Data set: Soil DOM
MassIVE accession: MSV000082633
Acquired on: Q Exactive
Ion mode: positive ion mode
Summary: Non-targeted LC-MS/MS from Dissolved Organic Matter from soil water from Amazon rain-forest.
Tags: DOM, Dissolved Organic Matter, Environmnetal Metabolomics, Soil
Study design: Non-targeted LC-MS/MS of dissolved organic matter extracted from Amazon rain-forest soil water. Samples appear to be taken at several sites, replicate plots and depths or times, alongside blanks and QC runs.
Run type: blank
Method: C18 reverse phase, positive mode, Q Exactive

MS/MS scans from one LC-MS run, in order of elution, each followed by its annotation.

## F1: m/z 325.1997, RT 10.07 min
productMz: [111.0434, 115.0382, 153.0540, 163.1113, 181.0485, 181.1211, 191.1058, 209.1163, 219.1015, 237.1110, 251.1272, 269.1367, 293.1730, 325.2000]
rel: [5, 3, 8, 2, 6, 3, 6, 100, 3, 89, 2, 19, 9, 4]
assignment: ["C6H7O2+", null, "C8H9O3+ (C10H20O2 lost)", null, "C9H9O4+ (C9H20O lost)", null, "C12H15O2+ (C6H14O3 lost)", "C12H17O3+ (C6H12O2 lost)", null, "C13H17O4+ (C5H12O lost)", null, "C14H21O5+ (C4H8 lost)", "C17H25O4+ (CH4O lost)", "C18H29O5+ (precursor)"]
Annotation: Tentative composition C18H29O5+.

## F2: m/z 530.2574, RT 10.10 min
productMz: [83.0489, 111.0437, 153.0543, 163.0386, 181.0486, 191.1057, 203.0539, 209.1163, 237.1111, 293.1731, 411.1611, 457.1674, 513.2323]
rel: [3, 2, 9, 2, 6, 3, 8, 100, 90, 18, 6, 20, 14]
assignment: [null, null, "C8H9O3+", null, "C9H9O4+", null, "C8H11O6+", "C12H17O3+", "C13H17O4+", "C17H25O4+", "C20H27O9+ (C5H13NO2 lost)", "C21H29O11+ (C4H11N lost)", "C25H37O11+ (NH3 lost)"]
Annotation: Best formula C25H36O11 as [M+NH4]+; not identified further.

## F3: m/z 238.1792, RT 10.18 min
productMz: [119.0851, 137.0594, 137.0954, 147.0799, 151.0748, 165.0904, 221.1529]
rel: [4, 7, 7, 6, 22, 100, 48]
assignment: ["C9H11+ (C5H13NO2 lost)", "C8H9O2+ (C6H15N lost)", "C9H13O+ (C5H11NO lost)", null, "C9H11O2+ (C5H13N lost)", "C10H13O2+ (C4H11N lost)", "C14H21O2+ (NH3 lost)"]
Annotation: Ion formula C14H24NO2+; adduct and structure open.

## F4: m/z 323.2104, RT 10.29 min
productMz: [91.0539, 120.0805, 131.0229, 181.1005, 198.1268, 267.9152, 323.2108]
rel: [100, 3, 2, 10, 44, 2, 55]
assignment: ["C7H7+", null, null, "C14H13+ (C7H14N2O lost)", "C14H16N+ (C7H11NO lost)", null, "C21H27N2O+ (precursor)"]
Annotation: Ion C21H27N2O+, likely [M+H]+ of C21H26N2O; structure open. Likely class: Benzene and substituted derivatives.
Possible structures for C21H26N2O [M+H]+ (probability): 3-Cyclohexyl-1,1-dibenzylurea, O=C(NC1CCCCC1)N(Cc1ccccc1)Cc1ccccc1: 35%; other: 65%

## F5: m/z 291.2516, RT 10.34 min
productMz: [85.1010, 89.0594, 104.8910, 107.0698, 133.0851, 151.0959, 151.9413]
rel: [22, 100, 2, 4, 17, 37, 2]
assignment: ["C6H13+", null, null, null, null, "C6H15O4+ (C10H20 lost)", null]
Annotation: Ion formula C16H35O4+; adduct and structure open. Likely class: Organooxygen compounds.

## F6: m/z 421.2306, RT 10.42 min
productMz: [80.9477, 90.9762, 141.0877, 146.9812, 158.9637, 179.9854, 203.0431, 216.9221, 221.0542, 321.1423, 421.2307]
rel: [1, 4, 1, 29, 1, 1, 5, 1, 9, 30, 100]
assignment: [null, null, "C6H14NaO2+", "C2H5NaO4P+", null, null, "C6H13NaO4P+", null, "C6H15NaO5P+", "C12H27NaO6P+ (C6H12O lost)", "C18H39NaO7P+ (precursor)"]
Annotation: Ion C18H39NaO7P+, likely [M+Na]+ of C18H39O7P; structure open. Likely class: Organic phosphoric acids and derivatives.
Possible structures for C18H39O7P [M+Na]+ (probability): Tri(butoxyethyl)phosphate, CCCCOCCOP(=O)(OCCOCCCC)OCCOCCCC: 17%; other: 83%

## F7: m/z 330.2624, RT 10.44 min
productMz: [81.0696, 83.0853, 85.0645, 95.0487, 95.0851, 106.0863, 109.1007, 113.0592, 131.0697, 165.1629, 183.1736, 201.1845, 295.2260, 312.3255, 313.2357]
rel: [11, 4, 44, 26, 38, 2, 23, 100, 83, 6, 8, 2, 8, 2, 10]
assignment: ["C6H9+", null, "C5H9O+", "C6H7O+", "C7H11+", null, "C8H13+", "C6H9O2+", "C6H11O3+ (C12H25NO lost)", "C12H21+ (C6H15NO4 lost)", "C12H23O+ (C6H13NO3 lost)", null, "C18H31O3+ (H2O + NH3 lost)", null, "C18H33O4+ (NH3 lost)"]
Annotation: Ion formula C18H36NO4+; adduct and structure open.

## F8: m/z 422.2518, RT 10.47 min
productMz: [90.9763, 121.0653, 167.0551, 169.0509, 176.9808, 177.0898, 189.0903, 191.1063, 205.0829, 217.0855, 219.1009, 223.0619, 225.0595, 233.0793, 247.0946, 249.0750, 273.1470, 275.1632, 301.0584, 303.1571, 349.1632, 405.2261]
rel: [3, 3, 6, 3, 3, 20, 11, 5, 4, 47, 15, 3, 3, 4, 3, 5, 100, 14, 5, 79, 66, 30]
assignment: [null, null, "C5H11O6+", null, null, "C11H13O2+", "C12H13O2+", "C12H15O2+", null, "C13H13O3+", "C13H15O3+", null, null, null, null, "C13H13O5+ (C10H23NO lost)", "C17H21O3+ (C6H15NO3 lost)", "C17H23O3+ (C6H13NO3 lost)", null, "C18H23O4+ (C5H13NO2 lost)", "C19H25O6+ (C4H11N lost)", "C23H33O6+ (NH3 lost)"]
Annotation: Ion C23H36NO6+, likely [M+NH4]+ of C23H32O6; structure open.
